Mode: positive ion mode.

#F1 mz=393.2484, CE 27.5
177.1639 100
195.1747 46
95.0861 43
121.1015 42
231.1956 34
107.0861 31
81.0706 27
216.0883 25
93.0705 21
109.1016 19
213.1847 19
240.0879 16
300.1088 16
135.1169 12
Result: Likely formula C19H36O8 ([M+H]+, ion C19H37O8+). Class: Prenol lipids.
Assigned peaks: m/z 81.0706 C6H9+; m/z 93.0705 C7H9+; m/z 95.0861 C7H11+; m/z 107.0861 C8H11+; m/z 109.1016 C8H13+; m/z 121.1015 C9H13+; m/z 135.1169 C10H15+; m/z 177.1639 C13H21+; m/z 195.1747 C13H23O+ loss of C6H14O7; m/z 213.1847 C13H25O2+ loss of C6H12O6; m/z 231.1956 C13H27O3+ loss of C6H10O5

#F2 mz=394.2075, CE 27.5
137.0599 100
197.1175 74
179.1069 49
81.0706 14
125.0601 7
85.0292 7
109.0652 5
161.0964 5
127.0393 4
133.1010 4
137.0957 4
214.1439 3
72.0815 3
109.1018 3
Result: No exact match. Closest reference: 2-[(2E)-4-hydroxy-3,7-dimethylocta-2,6-dienoxy]-6-(hydroxymethyl)oxane-3,4,5-triol, CC(C)=CCC(O)C(C)=CCOC1OC(CO)C(O)C(O)C1O ([M+NH4]+ 350.2173), shifted by +43.9898 (+CO2). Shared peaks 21, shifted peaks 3. Ion C17H32NO9+, neutral C17H28O9. Treat the relationship as a lead only.
Assigned peaks: m/z 81.0706 C6H9+; m/z 85.0292 C4H5O2+; m/z 109.0652 C7H9O+; m/z 109.1018 C8H13+; m/z 125.0601 C7H9O2+; m/z 127.0393 C6H7O3+; m/z 137.0599 C8H9O2+; m/z 179.1069 C11H15O2+; m/z 197.1175 C11H17O3+ loss of C6H15NO6

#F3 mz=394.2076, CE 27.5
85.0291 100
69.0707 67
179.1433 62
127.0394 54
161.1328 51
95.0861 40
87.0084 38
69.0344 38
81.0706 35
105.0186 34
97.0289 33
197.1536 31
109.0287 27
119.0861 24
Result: Likely formula C17H28O9 ([M+NH4]+, ion C17H32NO9+).
Ranked candidates for C17H28O9 [M+NH4]+: 0.14 C=CCCCCCCOC1OC(COC(=O)CC(=O)O)C(O)C(O)C1O (in silico); 0.86 other
Assigned peaks: m/z 69.0344 C4H5O+; m/z 69.0707 C5H9+; m/z 81.0706 C6H9+; m/z 85.0291 C4H5O2+; m/z 87.0084 C3H3O3+; m/z 95.0861 C7H11+; m/z 97.0289 C5H5O2+; m/z 105.0186 C3H5O4+; m/z 109.0287 C6H5O2+; m/z 119.0861 C9H11+; m/z 127.0394 C6H7O3+; m/z 161.1328 C12H17+; m/z 179.1433 C12H19O+; m/z 197.1536 C12H21O2+ loss of C5H11NO7

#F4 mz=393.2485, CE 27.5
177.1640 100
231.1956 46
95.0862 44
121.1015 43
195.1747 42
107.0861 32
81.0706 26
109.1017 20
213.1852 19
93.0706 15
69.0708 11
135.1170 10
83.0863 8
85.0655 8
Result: Likely formula C19H36O8 ([M+H]+, ion C19H37O8+). Class: Prenol lipids.
Assigned peaks: m/z 69.0708 C5H9+; m/z 81.0706 C6H9+; m/z 83.0863 C6H11+; m/z 85.0655 C5H9O+; m/z 93.0706 C7H9+; m/z 95.0862 C7H11+; m/z 107.0861 C8H11+; m/z 109.1017 C8H13+; m/z 121.1015 C9H13+; m/z 135.1170 C10H15+; m/z 177.1640 C13H21+; m/z 195.1747 C13H23O+ loss of C6H14O7; m/z 213.1852 C13H25O2+ loss of C6H12O6; m/z 231.1956 C13H27O3+ loss of C6H10O5

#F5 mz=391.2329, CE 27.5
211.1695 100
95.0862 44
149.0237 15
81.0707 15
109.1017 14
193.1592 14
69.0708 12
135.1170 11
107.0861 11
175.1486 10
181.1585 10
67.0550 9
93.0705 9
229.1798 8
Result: Likely formula C19H34O8 ([M+H]+, ion C19H35O8+).
Assigned peaks: m/z 67.0550 C5H7+; m/z 69.0708 C5H9+; m/z 81.0707 C6H9+; m/z 93.0705 C7H9+; m/z 95.0862 C7H11+; m/z 107.0861 C8H11+; m/z 109.1017 C8H13+; m/z 135.1170 C10H15+; m/z 149.0237 C8H5O3+; m/z 175.1486 C13H19+; m/z 181.1585 C12H21O+; m/z 193.1592 C13H21O+ loss of C6H14O7; m/z 211.1695 C13H23O2+ loss of C6H12O6; m/z 229.1798 C13H25O3+ loss of C6H10O5

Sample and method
Species named by the depositors: Robinia pseudoacacia
Mass spectrometer: Q Exactive
Dataset: Reference metabolome of Robinia pseudoacacia, several tissues, redundant spectra removed
